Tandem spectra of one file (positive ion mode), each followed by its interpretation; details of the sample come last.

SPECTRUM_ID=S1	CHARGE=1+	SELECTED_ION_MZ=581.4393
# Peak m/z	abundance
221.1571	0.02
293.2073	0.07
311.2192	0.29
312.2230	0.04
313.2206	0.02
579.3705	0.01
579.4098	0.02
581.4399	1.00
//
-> Ion C32H62NaO7+, likely [M+Na]+ of C32H62O7; structure open. RT = 435 s.
Peak formulas, by exact mass: m/z 293.2073 C16H30NaO3+; m/z 311.2192 C16H32NaO4+; m/z 581.4399 C32H62NaO7+ (precursor)

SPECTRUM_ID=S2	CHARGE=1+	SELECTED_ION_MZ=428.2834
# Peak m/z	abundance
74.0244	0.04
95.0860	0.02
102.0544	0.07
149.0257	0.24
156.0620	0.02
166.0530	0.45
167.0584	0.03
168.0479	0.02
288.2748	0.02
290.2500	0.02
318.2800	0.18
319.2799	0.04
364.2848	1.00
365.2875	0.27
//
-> Ion C23H42NO4S+, likely [M+H]+ of C23H41NO4S; structure open. Class: Carboxylic acids and derivatives. RT = 434 s.
Peak formulas, by exact mass: m/z 74.0244 C2H4NO2+; m/z 102.0544 C4H8NO2+; m/z 166.0530 C5H12NO3S+; m/z 318.2800 C21H36NO+; m/z 364.2848 C22H38NO3+ (loss of CH4OS)

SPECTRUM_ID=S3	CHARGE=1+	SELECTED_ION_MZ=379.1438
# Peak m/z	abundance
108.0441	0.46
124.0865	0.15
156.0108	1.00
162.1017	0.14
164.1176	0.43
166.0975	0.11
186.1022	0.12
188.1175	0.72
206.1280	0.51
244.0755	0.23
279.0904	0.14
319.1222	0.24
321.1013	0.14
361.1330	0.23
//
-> Ion C17H23N4O4S+, likely [M+H]+ of C17H22N4O4S; structure open. Class: Benzene and substituted derivatives. RT = 219 s.
Peak formulas, by exact mass: m/z 108.0441 C6H6NO+; m/z 124.0865 C6H10N3+; m/z 156.0108 C6H6NO2S+; m/z 162.1017 C9H12N3+; m/z 164.1176 C9H14N3+; m/z 166.0975 C8H12N3O+; m/z 186.1022 C11H12N3+; m/z 188.1175 C11H14N3+; m/z 206.1280 C11H16N3O+; m/z 244.0755 C9H14N3O3S+; m/z 279.0904 C12H15N4O2S+; m/z 319.1222 C15H19N4O2S+ (loss of C2H4O2); m/z 321.1013 C14H17N4O3S+ (loss of C3H6O); m/z 361.1330 C17H21N4O3S+ (loss of H2O)

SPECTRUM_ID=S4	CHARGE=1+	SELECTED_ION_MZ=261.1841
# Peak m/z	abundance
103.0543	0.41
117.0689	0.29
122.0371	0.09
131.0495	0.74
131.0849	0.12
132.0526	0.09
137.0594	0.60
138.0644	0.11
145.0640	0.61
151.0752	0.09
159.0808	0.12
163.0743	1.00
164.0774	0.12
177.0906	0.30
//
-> The ion is C17H25O2+. Class: Phenols. RT = 335 s.
Peak formulas, by exact mass: m/z 103.0543 C8H7+; m/z 117.0689 C9H9+; m/z 131.0495 C9H7O+; m/z 131.0849 C10H11+; m/z 137.0594 C8H9O2+; m/z 145.0640 C10H9O+; m/z 151.0752 C9H11O2+; m/z 159.0808 C11H11O+; m/z 163.0743 C10H11O2+ (loss of C7H14); m/z 177.0906 C11H13O2+ (loss of C6H12)

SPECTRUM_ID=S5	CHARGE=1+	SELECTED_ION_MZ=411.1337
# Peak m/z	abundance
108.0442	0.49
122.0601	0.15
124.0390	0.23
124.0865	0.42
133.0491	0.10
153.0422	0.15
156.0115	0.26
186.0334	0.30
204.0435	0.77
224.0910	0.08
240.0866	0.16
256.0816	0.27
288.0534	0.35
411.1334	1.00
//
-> Ion C17H23N4O6S+, likely [M+H]+ of C17H22N4O6S; structure open. RT = 126 s.
Ranked candidates for C17H22N4O6S [M+H]+: Cc1cc(C)nc(NS(=O)(=O)c2ccc(NC3OCC(O)C(O)C3O)cc2)n1 (in silico), p=16%; Cc1cc(C)nc(NS(=O)(=O)c2ccc(NC3OC(CO)C(O)C3O)cc2)n1 (in silico), p=4%; none of these, p=80%
Peak formulas, by exact mass: m/z 108.0442 C6H6NO+; m/z 122.0601 C7H8NO+; m/z 124.0390 C6H6NO2+; m/z 124.0865 C6H10N3+; m/z 133.0491 C5H9O4+; m/z 153.0422 C7H7NO3+•; m/z 156.0115 C6H6NO2S+; m/z 224.0910 C11H14NO4+; m/z 240.0866 C11H14NO5+; m/z 256.0816 C11H14NO6+; m/z 288.0534 C11H14NO6S+; m/z 411.1334 C17H23N4O6S+ (precursor)

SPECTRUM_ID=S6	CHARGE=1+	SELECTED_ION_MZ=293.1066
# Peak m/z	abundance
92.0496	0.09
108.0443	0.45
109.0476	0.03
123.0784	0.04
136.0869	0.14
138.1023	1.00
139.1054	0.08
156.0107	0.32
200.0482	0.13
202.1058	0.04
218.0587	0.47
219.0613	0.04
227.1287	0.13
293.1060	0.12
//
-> Ion C13H17N4O2S+, likely [M+H]+ of C13H16N4O2S; structure open. Class: Benzene and substituted derivatives. RT = 231 s.
Ranked candidates for C13H16N4O2S [M+H]+: 4-amino-N-(4,5,6-trimethylpyrimidin-2-yl)benzenesulfonamide, Cc1nc(NS(=O)(=O)c2ccc(N)cc2)nc(C)c1C, p=18%; CCc1cc(C)nc(NS(=O)(=O)c2ccc(N)cc2)n1, p=8%; none of these, p=74%
Peak formulas, by exact mass: m/z 92.0496 C6H6N+; m/z 108.0443 C6H6NO+; m/z 136.0869 C7H10N3+; m/z 138.1023 C7H12N3+; m/z 156.0107 C6H6NO2S+; m/z 200.0482 C7H10N3O2S+ (loss of C6H7N); m/z 227.1287 C13H15N4+ (loss of H2O2S); m/z 293.1060 C13H17N4O2S+ (precursor)

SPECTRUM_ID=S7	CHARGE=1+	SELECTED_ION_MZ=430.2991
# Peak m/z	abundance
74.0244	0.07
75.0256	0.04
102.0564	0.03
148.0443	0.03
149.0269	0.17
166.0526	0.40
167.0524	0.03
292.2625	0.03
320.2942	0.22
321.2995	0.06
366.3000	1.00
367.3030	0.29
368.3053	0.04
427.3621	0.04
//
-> Ion C23H44NO4S+, likely [M+H]+ of C23H43NO4S; structure open. Class: Carboxylic acids and derivatives. RT = 458 s.
Peak formulas, by exact mass: m/z 74.0244 C2H4NO2+; m/z 149.0269 C5H9O3S+; m/z 166.0526 C5H12NO3S+; m/z 320.2942 C21H38NO+; m/z 366.3000 C22H40NO3+ (loss of CH4OS)

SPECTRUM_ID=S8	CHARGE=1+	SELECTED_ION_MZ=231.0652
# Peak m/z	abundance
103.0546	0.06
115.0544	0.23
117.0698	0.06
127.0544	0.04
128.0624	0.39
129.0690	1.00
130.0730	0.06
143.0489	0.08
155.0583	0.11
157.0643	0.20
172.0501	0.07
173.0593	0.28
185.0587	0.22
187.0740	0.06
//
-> The ion is C13H11O4+. RT = 349 s.
Peak formulas, by exact mass: m/z 103.0546 C8H7+; m/z 115.0544 C9H7+; m/z 117.0698 C9H9+; m/z 127.0544 C10H7+; m/z 128.0624 C10H8+•; m/z 129.0690 C10H9+; m/z 143.0489 C10H7O+ (loss of C3H4O3); m/z 157.0643 C11H9O+ (loss of C2H2O3); m/z 173.0593 C11H9O2+ (loss of C2H2O2); m/z 185.0587 C12H9O2+ (loss of CH2O2)

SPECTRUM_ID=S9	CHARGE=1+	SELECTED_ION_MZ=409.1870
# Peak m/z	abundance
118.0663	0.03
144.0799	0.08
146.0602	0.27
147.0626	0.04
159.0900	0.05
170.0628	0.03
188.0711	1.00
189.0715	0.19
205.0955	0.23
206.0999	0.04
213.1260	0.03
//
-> The ion is C22H25N4O4+. Class: Indoles and derivatives. RT = 56 s.
Ranked candidates for C11H12N2O2 [2M+H]+: Tryptophan, NC(Cc1c[nH]c2ccccc12)C(=O)O, p=30%; none of these, p=70%
Peak formulas, by exact mass: m/z 144.0799 C10H10N+; m/z 146.0602 C9H8NO+; m/z 188.0711 C11H10NO2+

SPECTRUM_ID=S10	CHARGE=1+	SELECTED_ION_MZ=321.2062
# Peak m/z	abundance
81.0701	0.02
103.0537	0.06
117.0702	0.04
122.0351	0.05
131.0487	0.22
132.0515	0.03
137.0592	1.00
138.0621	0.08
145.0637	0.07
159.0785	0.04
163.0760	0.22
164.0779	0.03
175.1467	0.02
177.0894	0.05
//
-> The ion is C19H29O4+. RT = 423 s.
Peak formulas, by exact mass: m/z 103.0537 C8H7+; m/z 117.0702 C9H9+; m/z 131.0487 C9H7O+; m/z 137.0592 C8H9O2+; m/z 145.0637 C10H9O+; m/z 163.0760 C10H11O2+

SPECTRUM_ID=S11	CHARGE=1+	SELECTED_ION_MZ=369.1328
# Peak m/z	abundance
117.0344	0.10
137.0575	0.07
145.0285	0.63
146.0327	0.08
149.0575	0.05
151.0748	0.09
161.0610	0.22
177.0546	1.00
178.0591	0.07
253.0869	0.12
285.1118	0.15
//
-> Putatively curcumin (C21H20O6, [M+H]+): Oc1ccc(C=CC(=O)CC(=O)C=Cc2ccc(O)c(OC)c2)cc1OC Alternative with the same formula: COc1cc(C=CC(=O)C=C(O)C=Cc2ccc(O)c(OC)c2)ccc1O. Compound class: Phenylpropanoids and polyketides > Diarylheptanoids. RT = 368 s.
Peak formulas, by exact mass: m/z 145.0285 C9H5O2+; m/z 151.0748 C9H11O2+; m/z 177.0546 C10H9O3+; m/z 253.0869 C16H13O3+; m/z 285.1118 C17H17O4+ (loss of C4H4O2)

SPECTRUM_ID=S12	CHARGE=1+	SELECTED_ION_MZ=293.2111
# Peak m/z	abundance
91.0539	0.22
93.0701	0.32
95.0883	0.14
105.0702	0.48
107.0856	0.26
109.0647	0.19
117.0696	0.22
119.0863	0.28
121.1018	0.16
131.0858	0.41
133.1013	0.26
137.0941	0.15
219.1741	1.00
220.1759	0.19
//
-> The ion is C18H29O3+. RT = 413 s.
Peak formulas, by exact mass: m/z 91.0539 C7H7+; m/z 93.0701 C7H9+; m/z 105.0702 C8H9+; m/z 107.0856 C8H11+; m/z 109.0647 C7H9O+; m/z 117.0696 C9H9+; m/z 119.0863 C9H11+; m/z 121.1018 C9H13+; m/z 131.0858 C10H11+; m/z 133.1013 C10H13+; m/z 219.1741 C15H23O+ (loss of C3H6O2)

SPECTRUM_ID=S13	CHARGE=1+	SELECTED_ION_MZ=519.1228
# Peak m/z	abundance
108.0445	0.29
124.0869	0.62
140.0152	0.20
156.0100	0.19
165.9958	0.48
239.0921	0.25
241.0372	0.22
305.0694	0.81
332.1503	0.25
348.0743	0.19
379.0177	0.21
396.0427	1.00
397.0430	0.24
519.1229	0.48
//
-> Ion C20H23N8O5S2+, likely [M+H]+ of C20H22N8O5S2; structure open. Class: Benzene and substituted derivatives. RT = 233 s.
Ranked candidates for C20H22N8O5S2 [M+H]+: Cc1cc(C)nc(NS(=O)(=O)c2ccc(NC(=O)Nc3ccc(S(=O)(=O)N=C(N)N)cc3)cc2)n1 (in silico), p=16%; none of these, p=84%
Peak formulas, by exact mass: m/z 108.0445 C6H6NO+; m/z 124.0869 C6H10N3+; m/z 140.0152 C4H4N4S+•; m/z 156.0100 C4H4N4OS+•; m/z 165.9958 C7H4NO2S+; m/z 379.0177 C14H11N4O5S2+; m/z 396.0427 C14H14N5O5S2+; m/z 397.0430 C18H13N4O3S2+; m/z 519.1229 C20H23N8O5S2+ (precursor)

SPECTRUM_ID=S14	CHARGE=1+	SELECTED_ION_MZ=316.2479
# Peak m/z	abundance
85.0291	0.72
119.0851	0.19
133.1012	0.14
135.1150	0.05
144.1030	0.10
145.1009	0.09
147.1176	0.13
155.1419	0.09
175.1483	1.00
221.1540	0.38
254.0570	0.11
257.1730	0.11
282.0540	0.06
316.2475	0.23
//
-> CAR 10:0, C17H33NO4, [M+H]+; acylcarnitine by its class-specific fragments. Branching and the place of the chain on the backbone are not determined. RT = 326 s.
Peak formulas, by exact mass: m/z 85.0291 C4H5O2+; m/z 119.0851 C9H11+; m/z 133.1012 C10H13+; m/z 145.1009 C11H13+; m/z 147.1176 C11H15+; m/z 155.1419 C10H19O+; m/z 221.1540 C14H21O2+ (loss of C3H13NO2); m/z 257.1730 C14H25O4+ (loss of C3H9N); m/z 316.2475 C17H34NO4+ (precursor)

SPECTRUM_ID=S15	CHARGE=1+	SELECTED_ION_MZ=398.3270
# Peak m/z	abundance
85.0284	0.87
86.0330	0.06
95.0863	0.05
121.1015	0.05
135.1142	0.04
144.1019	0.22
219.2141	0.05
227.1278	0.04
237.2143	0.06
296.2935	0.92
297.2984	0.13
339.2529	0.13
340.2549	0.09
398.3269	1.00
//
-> acylcarnitine; CAR 16:1; C23H43NO4; [M+H]+. RT = 418 s.
Peak formulas, by exact mass: m/z 85.0284 C4H5O2+; m/z 95.0863 C7H11+; m/z 121.1015 C9H13+; m/z 144.1019 C7H14NO2+; m/z 227.1278 C12H19O4+; m/z 296.2935 C19H38NO+; m/z 339.2529 C20H35O4+ (loss of C3H9N); m/z 398.3269 C23H44NO4+ (precursor)

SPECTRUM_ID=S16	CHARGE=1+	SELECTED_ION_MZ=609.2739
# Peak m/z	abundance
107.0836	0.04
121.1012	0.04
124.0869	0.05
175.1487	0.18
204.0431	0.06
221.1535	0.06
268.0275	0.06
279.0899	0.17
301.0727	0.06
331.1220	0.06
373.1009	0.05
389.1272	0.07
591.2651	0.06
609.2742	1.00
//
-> Formula only (level 4): C30H34F2N8O4, [M+H]+. RT = 321 s.
Peak formulas, by exact mass: m/z 124.0869 C6H10N3+; m/z 591.2651 C30H33F2N8O3+ (loss of H2O); m/z 609.2742 C30H35F2N8O4+ (precursor)

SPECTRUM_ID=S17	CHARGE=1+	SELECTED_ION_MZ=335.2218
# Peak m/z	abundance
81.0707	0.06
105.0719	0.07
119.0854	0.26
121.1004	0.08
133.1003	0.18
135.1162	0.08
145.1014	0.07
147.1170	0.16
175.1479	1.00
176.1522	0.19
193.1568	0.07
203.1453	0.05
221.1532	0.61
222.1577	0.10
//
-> Ion C20H31O4+, likely [M+H]+ of C20H30O4; structure open. RT = 332 s.
Peak formulas, by exact mass: m/z 81.0707 C6H9+; m/z 119.0854 C9H11+; m/z 121.1004 C9H13+; m/z 133.1003 C10H13+; m/z 135.1162 C10H15+; m/z 145.1014 C11H13+; m/z 147.1170 C11H15+; m/z 175.1479 C13H19+; m/z 221.1532 C14H21O2+

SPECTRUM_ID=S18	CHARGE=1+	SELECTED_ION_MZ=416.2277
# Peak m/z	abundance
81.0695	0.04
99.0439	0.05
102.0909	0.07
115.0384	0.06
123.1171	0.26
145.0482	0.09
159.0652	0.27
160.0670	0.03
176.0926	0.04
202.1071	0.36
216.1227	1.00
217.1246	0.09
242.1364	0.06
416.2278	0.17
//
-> Ion C20H34NO8+, likely [M+H]+ of C20H33NO8; structure open. RT = 204 s.
Ranked candidates for C20H33NO8 [M+H]+: COC(=O)CCC(=O)OCCN1C(C)(C)CC(OC(=O)CCC(=O)O)CC1(C)C (in silico), p=17%; none of these, p=83%
Peak formulas, by exact mass: m/z 99.0439 C5H7O2+; m/z 102.0909 C5H12NO+; m/z 115.0384 C5H7O3+; m/z 123.1171 C9H15+; m/z 159.0652 C7H11O4+; m/z 202.1071 C9H16NO4+; m/z 216.1227 C10H18NO4+; m/z 416.2278 C20H34NO8+ (precursor)

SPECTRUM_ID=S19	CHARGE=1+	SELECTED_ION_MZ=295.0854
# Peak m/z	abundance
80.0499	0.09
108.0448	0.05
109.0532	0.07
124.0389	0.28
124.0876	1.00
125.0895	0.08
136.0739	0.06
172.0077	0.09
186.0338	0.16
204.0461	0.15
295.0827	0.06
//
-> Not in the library, but it fragments like Sulfisomidine (Cc1cc(NS(=O)(=O)c2ccc(N)cc2)nc(C)n1) offset by +15.9949 = +O. That gives C12H14N4O3S ([M+H]+). Probably an extra oxygen (hydroxylated or oxidized form); the site is not known. The scaffold is a hypothesis. RT = 129 s.
Peak formulas, by exact mass: m/z 108.0448 C6H6NO+; m/z 124.0389 C6H6NO2+; m/z 124.0876 C6H10N3+; m/z 186.0338 C6H8N3O2S+; m/z 204.0461 C9H8N4S+•; m/z 295.0827 C12H15N4O3S+ (precursor)

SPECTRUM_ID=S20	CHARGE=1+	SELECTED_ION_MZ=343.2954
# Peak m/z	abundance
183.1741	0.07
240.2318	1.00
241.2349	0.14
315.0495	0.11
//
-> The ion is C19H39N2O3+. Class: Carboxylic acids and derivatives. RT = 340 s.
Peak formulas, by exact mass: m/z 183.1741 C12H23O+; m/z 240.2318 C15H30NO+

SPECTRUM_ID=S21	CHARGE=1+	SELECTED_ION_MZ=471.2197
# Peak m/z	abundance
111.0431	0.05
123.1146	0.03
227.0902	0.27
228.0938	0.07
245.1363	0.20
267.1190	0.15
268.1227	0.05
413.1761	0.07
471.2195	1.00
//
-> Ion C21H36NaO10+, likely [M+Na]+ of C21H36O10; structure open. RT = 304 s.
Peak formulas, by exact mass: m/z 111.0431 C6H7O2+; m/z 227.0902 C11H15O5+; m/z 245.1363 C10H22NaO5+; m/z 267.1190 C12H20NaO5+; m/z 413.1761 C18H30NaO9+ (loss of C3H6O); m/z 471.2195 C21H36NaO10+ (precursor)

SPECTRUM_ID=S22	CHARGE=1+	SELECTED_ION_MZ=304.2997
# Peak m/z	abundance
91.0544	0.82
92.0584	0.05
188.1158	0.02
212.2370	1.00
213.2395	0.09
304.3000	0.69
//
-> [M]+ of C21H38N: Benzododecinium, CCCCCCCCCCCC[N+](C)(C)Cc1ccccc1, or an isomer much like it. Class: Benzene and substituted derivatives. RT = 414 s.
Ranked candidates for C21H38N [M]+: Benzododecinium, CCCCCCCCCCCC[N+](C)(C)Cc1ccccc1, p=97%; none of these, p=3%
Peak formulas, by exact mass: m/z 91.0544 C7H7+; m/z 212.2370 C14H30N+ (loss of C7H8); m/z 304.3000 C21H38N+ (precursor)

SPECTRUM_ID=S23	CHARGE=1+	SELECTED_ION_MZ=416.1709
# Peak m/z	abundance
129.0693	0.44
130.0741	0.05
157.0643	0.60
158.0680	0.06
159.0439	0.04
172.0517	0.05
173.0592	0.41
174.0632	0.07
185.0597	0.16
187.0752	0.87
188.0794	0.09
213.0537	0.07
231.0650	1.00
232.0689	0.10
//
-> [M+NH4]+, C22H22O7, COc1cc(C2c3cc4c(cc3CC3COC(=O)C32)OCO4)cc(OC)c1OC, Deoxypodophyllotoxin [level 2]. RT = 349 s.
Peak formulas, by exact mass: m/z 129.0693 C10H9+; m/z 157.0643 C11H9O+; m/z 173.0592 C11H9O2+; m/z 185.0597 C12H9O2+; m/z 187.0752 C12H11O2+; m/z 231.0650 C13H11O4+

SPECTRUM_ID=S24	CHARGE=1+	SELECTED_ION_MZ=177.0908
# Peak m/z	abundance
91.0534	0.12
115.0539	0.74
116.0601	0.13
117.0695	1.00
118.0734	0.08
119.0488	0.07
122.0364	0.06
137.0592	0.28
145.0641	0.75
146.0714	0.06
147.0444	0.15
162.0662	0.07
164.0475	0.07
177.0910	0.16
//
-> The ion is C11H13O2+. RT = 343 s.
Peak formulas, by exact mass: m/z 91.0534 C7H7+ (loss of C4H6O2); m/z 115.0539 C9H7+ (loss of C2H6O2); m/z 117.0695 C9H9+ (loss of C2H4O2); m/z 119.0488 C8H7O+ (loss of C3H6O); m/z 137.0592 C8H9O2+ (loss of C3H4); m/z 145.0641 C10H9O+ (loss of CH4O); m/z 147.0444 C9H7O2+ (loss of C2H6); m/z 177.0910 C11H13O2+ (precursor)

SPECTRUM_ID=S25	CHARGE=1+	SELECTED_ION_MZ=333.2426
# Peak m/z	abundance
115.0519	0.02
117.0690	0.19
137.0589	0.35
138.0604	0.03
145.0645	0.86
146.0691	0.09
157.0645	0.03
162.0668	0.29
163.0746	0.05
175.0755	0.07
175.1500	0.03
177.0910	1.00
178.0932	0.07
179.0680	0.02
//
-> 10-Gingerol, C21H34O4, [M+H-H2O]+, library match (level 2). SMILES CCCCCCCCCC(O)CC(=O)CCc1ccc(O)c(OC)c1 The spectrum does not place double bonds or branches. Compound class: Benzenoids > Phenols. RT = 439 s.
Peak formulas, by exact mass: m/z 117.0690 C9H9+; m/z 137.0589 C8H9O2+; m/z 145.0645 C10H9O+; m/z 162.0668 C10H10O2+•; m/z 177.0910 C11H13O2+

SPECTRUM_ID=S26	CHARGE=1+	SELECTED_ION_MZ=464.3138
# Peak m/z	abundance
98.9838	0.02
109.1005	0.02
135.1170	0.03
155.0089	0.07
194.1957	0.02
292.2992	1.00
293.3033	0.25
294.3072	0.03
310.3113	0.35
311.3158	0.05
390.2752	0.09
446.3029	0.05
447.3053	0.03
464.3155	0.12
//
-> Ion C23H47NO6P+, likely [M+H]+ of C23H46NO6P; structure open. Class: Glycerophospholipids. RT = 437 s.
Ranked candidates for C23H46NO6P [M+H]+: CCCCCC=CCC=CCCCCCCCCNCCOP(=O)(O)OCC(O)CO (in silico), p=14%; none of these, p=86%
Peak formulas, by exact mass: m/z 292.2992 C20H38N+; m/z 310.3113 C20H40NO+; m/z 390.2752 C20H41NO4P+ (loss of C3H6O2); m/z 446.3029 C23H45NO5P+ (loss of H2O); m/z 464.3155 C23H47NO6P+ (precursor)

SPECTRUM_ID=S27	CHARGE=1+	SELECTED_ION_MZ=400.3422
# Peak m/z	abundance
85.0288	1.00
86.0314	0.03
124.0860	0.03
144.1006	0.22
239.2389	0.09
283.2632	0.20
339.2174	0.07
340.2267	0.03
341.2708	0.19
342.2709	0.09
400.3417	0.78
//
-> Lipid: CAR 16:0 (C23H45NO4, [M+H]+). RT = 443 s.
Peak formulas, by exact mass: m/z 85.0288 C4H5O2+; m/z 283.2632 C18H35O2+; m/z 400.3417 C23H46NO4+ (precursor)

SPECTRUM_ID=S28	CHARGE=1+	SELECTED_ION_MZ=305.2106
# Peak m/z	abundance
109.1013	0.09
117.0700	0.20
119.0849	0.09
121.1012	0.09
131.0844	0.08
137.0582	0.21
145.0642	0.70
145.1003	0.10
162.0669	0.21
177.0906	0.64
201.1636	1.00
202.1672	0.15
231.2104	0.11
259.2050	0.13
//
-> The ion is C19H29O3+. RT = 393 s.
Peak formulas, by exact mass: m/z 109.1013 C8H13+; m/z 117.0700 C9H9+; m/z 119.0849 C9H11+; m/z 121.1012 C9H13+; m/z 131.0844 C10H11+; m/z 145.0642 C10H9O+; m/z 145.1003 C11H13+; m/z 162.0669 C10H10O2+•; m/z 177.0906 C11H13O2+; m/z 201.1636 C15H21+; m/z 231.2104 C17H27+ (loss of C2H2O3); m/z 259.2050 C18H27O+ (loss of CH2O2)

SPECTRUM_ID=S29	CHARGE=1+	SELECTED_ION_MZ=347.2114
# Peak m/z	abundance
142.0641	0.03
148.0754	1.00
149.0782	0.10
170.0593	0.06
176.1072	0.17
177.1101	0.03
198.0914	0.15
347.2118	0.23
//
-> Ion C23H27N2O+, likely [M+H]+ of C23H26N2O; structure open. Class: Naphthalenes. RT = 385 s.
Peak formulas, by exact mass: m/z 148.0754 C9H10NO+; m/z 170.0593 C11H8NO+; m/z 176.1072 C11H14NO+; m/z 198.0914 C13H12NO+; m/z 347.2118 C23H27N2O+ (precursor)

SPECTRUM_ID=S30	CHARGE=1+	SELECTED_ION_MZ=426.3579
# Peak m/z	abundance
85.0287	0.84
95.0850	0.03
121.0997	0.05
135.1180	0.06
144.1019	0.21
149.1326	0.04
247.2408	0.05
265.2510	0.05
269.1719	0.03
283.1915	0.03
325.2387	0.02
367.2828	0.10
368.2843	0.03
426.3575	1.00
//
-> C25H47NO4, seen as [M+H]+: CAR 18:1. Double-bond position and branching are not determined. Class: acylcarnitine. RT = 453 s.
Peak formulas, by exact mass: m/z 85.0287 C4H5O2+; m/z 95.0850 C7H11+; m/z 144.1019 C7H14NO2+; m/z 247.2408 C18H31+; m/z 265.2510 C18H33O+; m/z 283.1915 C16H27O4+; m/z 367.2828 C22H39O4+ (loss of C3H9N); m/z 426.3575 C25H48NO4+ (precursor)

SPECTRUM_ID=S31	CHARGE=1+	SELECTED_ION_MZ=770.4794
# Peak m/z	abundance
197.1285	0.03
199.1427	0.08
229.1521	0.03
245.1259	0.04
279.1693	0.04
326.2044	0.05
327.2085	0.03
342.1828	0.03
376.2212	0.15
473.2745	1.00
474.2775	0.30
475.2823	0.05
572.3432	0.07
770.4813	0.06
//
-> Ion C40H64N7O8+, likely [M+H]+ of C40H63N7O8; structure open. Class: Polypeptides. RT = 287 s.
Ranked candidates for C40H63N7O8 [M+H]+: CC(C)CC(NC(=O)C(Cc1ccccc1)NC(=O)C1CCCN1C(=O)C1CCCN1C(=O)C(NC(=O)C(NC(=O)C(N)C(C)C)C(C)C)C(C)C)C(=O)O (in silico), p=15%; none of these, p=85%
Peak formulas, by exact mass: m/z 473.2745 C25H37N4O5+; m/z 572.3432 C30H46N5O6+; m/z 770.4813 C40H64N7O8+ (precursor)

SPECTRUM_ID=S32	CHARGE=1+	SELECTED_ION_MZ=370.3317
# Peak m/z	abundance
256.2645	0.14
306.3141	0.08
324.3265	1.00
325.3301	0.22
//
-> Ion C22H44NO3+, likely [M+H]+ of C22H43NO3; structure open. RT = 443 s.
Peak formulas, by exact mass: m/z 256.2645 C16H34NO+; m/z 306.3141 C21H40N+ (loss of CH2O2 + H2O); m/z 324.3265 C21H42NO+ (loss of CH2O2)

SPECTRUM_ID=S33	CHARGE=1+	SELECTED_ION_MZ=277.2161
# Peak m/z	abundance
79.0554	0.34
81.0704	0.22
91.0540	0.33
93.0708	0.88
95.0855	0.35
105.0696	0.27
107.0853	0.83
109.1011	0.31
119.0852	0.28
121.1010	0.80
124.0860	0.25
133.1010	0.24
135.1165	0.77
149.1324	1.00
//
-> The ion is C18H29O2+. Class: Fatty Acyls. RT = 401 s.
Peak formulas, by exact mass: m/z 81.0704 C6H9+; m/z 91.0540 C7H7+; m/z 95.0855 C7H11+; m/z 105.0696 C8H9+; m/z 107.0853 C8H11+; m/z 109.1011 C8H13+; m/z 119.0852 C9H11+; m/z 121.1010 C9H13+; m/z 133.1010 C10H13+; m/z 135.1165 C10H15+; m/z 149.1324 C11H17+

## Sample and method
Mass spectrometer: maXis
This injection: run type: blank; method: C18 reverse phase UHPLC, maXis Impact HD, ESI positive, LC-MS/MS
Study: GFOP - Food - Italy - Italy plate1
Tags: food, Italy
